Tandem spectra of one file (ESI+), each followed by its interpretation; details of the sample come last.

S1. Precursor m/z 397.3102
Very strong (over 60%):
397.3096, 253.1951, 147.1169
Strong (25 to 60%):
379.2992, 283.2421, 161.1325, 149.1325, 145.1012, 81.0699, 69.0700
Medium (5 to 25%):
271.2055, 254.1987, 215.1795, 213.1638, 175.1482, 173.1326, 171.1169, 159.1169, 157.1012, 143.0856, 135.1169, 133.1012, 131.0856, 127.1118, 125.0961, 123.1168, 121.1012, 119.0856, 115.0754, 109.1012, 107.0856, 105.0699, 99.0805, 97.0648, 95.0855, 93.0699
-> Composition C27H41O2+; not identified further. RT 492 s.

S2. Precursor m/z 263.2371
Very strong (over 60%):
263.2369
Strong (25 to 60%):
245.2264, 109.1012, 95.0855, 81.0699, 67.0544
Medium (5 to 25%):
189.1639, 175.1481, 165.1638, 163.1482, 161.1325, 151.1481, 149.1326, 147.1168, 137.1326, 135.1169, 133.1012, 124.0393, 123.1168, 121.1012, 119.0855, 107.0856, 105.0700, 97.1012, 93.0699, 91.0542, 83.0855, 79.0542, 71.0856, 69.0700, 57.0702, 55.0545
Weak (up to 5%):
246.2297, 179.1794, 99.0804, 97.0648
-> Peaks explained: 245.2264 C18H29+, 109.1012 C8H13+, 95.0855 C7H11+, 81.0699 C6H9+. Composition C18H31O+; not identified further. May be an in-source fragment. RT 501 s.

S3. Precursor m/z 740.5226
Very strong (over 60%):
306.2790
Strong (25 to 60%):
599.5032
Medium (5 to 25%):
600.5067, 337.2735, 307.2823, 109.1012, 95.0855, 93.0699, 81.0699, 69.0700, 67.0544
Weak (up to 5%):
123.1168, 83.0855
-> Fragments are those of a phosphatidylethanolamine. Mass fits PE 36:4, C41H74NO8P, as [M+H]+. RT 498 s.

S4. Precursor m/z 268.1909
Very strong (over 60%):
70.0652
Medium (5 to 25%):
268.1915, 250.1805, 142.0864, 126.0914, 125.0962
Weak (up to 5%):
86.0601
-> Composition C15H26NO3+; not identified further. RT 506 s.

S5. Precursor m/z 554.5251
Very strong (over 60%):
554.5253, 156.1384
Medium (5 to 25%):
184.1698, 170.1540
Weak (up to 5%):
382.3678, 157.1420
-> Formula only (level 4): C33H67N3O3, [M+H]+. RT 494 s.

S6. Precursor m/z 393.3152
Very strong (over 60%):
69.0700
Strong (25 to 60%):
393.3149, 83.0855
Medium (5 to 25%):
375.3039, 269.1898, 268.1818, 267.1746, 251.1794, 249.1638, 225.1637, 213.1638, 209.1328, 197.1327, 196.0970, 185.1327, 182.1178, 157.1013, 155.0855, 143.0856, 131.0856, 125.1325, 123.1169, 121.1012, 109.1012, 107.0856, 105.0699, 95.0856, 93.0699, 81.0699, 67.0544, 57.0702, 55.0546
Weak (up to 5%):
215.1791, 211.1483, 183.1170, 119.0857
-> Composition C28H41O+; not identified further. Class: Steroids and steroid derivatives. RT 506 s.
Candidates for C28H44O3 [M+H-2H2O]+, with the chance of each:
- 3beta,5alpha-dihydroxyergosta-7,22-dien-6-one, CC(C)C(C)C=CC(C)C1CCC2C3=CC(=O)C4(O)CC(O)CCC4(C)C3CCC21C (0.05)
- CC(C)C(C)C=CC(C)C1CCC2C3=CC(O)C45CC(O)CCC4(C)C3(CCC21C)O5 (0.05)
- CC(C)C(C)C=CC(C)C1CCC2C3(O)C=CC4(O)CC(O)CCC4(C)C3=CCC12C (0.04)
- none of these (0.86)

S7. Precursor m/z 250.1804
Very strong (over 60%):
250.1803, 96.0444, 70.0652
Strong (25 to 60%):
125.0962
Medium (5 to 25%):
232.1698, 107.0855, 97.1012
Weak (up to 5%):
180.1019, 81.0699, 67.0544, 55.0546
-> Composition C15H24NO2+; not identified further. RT 502 s.

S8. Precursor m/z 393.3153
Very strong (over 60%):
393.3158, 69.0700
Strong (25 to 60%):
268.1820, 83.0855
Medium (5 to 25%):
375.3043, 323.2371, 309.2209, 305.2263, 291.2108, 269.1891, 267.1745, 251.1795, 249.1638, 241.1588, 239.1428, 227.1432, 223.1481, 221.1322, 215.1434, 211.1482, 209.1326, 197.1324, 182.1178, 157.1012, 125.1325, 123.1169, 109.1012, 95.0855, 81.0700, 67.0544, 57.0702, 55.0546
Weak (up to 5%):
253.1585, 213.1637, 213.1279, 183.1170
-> Composition C28H41O+; not identified further. RT 495 s.

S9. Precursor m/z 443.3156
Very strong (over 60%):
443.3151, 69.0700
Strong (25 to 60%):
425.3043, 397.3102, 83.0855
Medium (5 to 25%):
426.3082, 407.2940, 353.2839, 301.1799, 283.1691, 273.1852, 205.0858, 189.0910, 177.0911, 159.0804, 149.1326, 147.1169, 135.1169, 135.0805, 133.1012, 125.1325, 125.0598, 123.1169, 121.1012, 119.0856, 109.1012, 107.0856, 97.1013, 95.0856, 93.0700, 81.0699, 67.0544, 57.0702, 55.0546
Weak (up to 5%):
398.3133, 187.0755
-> Peaks explained: 425.3043 C28H41O3+, 83.0855 C6H11+, 69.0700 C5H9+. Composition C28H43O4+; not identified further. RT 494 s.

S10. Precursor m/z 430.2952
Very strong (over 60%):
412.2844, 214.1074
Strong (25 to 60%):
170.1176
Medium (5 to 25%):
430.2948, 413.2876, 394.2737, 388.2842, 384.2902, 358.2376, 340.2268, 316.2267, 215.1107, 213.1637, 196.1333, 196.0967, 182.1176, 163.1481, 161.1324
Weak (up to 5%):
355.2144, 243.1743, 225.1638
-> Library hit: CCC(C)c1c(O)c(C(=O)C2C3C(C)CC(C)CC3C=CC2C2(C)OC2C)c(O)n1C; C26H39NO4; [M+H]+. RT 497 s.

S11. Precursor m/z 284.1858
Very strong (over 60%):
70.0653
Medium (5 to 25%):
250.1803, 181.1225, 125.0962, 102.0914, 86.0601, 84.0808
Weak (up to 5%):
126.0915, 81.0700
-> Composition C15H26NO4+; not identified further. RT 503 s.

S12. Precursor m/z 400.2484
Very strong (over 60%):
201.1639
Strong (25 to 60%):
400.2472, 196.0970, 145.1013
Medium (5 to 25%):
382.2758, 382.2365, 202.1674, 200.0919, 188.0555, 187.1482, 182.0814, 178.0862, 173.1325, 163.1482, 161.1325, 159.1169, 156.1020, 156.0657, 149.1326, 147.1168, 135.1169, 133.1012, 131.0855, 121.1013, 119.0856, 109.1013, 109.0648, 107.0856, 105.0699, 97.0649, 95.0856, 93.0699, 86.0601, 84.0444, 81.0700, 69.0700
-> Fragments: 201.1639 C15H21+, 196.0970 C10H14NO3+, 145.1013 C11H13+, 107.0856 C8H11+. C24H33NO4, [M+H]+: Altersetin or an isomer (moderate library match). CC=CC=CC1C=CC2CC(C)CCC2C1(C)C(O)=C1C(=O)C(C(C)O)N=C1O Ambiguous: CC=CC=CC1C=CC2CC(C)CCC2C1(C)C(=O)c1c(O)[nH]c(C(C)O)c1O fits too. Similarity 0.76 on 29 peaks. RT 500 s.

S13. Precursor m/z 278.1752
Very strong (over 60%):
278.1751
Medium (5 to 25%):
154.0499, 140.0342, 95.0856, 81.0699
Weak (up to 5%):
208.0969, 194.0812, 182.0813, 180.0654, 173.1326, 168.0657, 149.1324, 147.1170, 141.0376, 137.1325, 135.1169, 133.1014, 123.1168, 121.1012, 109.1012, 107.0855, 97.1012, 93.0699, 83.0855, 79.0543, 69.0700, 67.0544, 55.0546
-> Ion C16H24NO3+, likely [M+H]+ of C16H23NO3; structure open. RT 498 s.
Candidates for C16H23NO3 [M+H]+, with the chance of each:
- Cordypyridone B, C=CC1(C)CC(C)CC(C)C1c1c(O)ccn(O)c1=O (0.33)
- CC1CC(C)C2c3c(ccn(O)c3=O)OC(C)C2(C)C1 (0.16)
- C=CCC1CC(C)CC(C)C1c1c(O)ccn(O)c1=O (0.12)
- Hypocrellutin A, CC1CC(C)C2c3c(ccn(O)c3=O)OC(C)(C1)C2C (0.10)
- none of these (0.29)

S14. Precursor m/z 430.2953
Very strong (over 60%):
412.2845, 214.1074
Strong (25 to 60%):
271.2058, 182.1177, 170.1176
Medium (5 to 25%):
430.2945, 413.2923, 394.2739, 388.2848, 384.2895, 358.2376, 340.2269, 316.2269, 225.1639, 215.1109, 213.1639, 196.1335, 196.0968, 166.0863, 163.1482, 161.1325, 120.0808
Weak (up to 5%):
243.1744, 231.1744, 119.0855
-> C26H39NO4, [M+H]+, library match (level 2). SMILES C1C(C)CC2C=CC(C3(C)OC3C)C(C(=O)c3c(O)c(C(C)CC)n(C)c3O)C2C1C. RT 507 s.

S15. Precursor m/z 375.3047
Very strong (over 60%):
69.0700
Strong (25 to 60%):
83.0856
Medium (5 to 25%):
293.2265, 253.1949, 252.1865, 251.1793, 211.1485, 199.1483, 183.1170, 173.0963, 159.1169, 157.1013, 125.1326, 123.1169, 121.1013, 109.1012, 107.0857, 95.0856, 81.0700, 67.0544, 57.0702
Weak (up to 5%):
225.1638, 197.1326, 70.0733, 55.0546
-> Composition C28H39+; not identified further. RT 500 s.

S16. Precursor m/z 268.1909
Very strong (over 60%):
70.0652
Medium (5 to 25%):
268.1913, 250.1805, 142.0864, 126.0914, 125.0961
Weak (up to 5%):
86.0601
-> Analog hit: *N1C=CCC1 with * = one 11:1;O3 acyl chain | [M+H]+ | delta -15.9949 | -O. That gives C15H25NO3 ([M+H]+). Treat the relationship as a lead only. RT 495 s.

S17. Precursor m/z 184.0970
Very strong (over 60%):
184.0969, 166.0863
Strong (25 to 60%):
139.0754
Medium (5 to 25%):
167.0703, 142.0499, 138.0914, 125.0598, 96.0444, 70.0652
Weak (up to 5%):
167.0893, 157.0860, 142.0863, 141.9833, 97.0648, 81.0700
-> Ion C9H14NO3+, likely [M+H]+ of C9H13NO3; structure open. RT 501 s.
Candidates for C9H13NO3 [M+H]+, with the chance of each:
- 3-Aipta, CC(=O)C1=C(O)C(C(C)C)NC1=O (0.16)
- none of these (0.84)

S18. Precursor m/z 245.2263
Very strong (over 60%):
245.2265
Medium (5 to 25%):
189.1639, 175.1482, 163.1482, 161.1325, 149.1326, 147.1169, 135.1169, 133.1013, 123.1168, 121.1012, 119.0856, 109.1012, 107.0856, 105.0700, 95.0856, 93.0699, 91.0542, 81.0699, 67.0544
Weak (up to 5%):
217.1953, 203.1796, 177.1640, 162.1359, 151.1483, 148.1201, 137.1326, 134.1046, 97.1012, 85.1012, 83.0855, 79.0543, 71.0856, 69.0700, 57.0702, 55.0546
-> Composition C18H29+; not identified further. RT 492 s.

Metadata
Species named by the depositors: Alternaria
Acquired on: Q Exactive
Material: fungal culture extract
Extract: ethyl acetate
Time: 3 weeks
Method: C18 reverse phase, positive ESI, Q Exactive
Dataset: Chemical and Genetic Fungal Diversity
MassIVE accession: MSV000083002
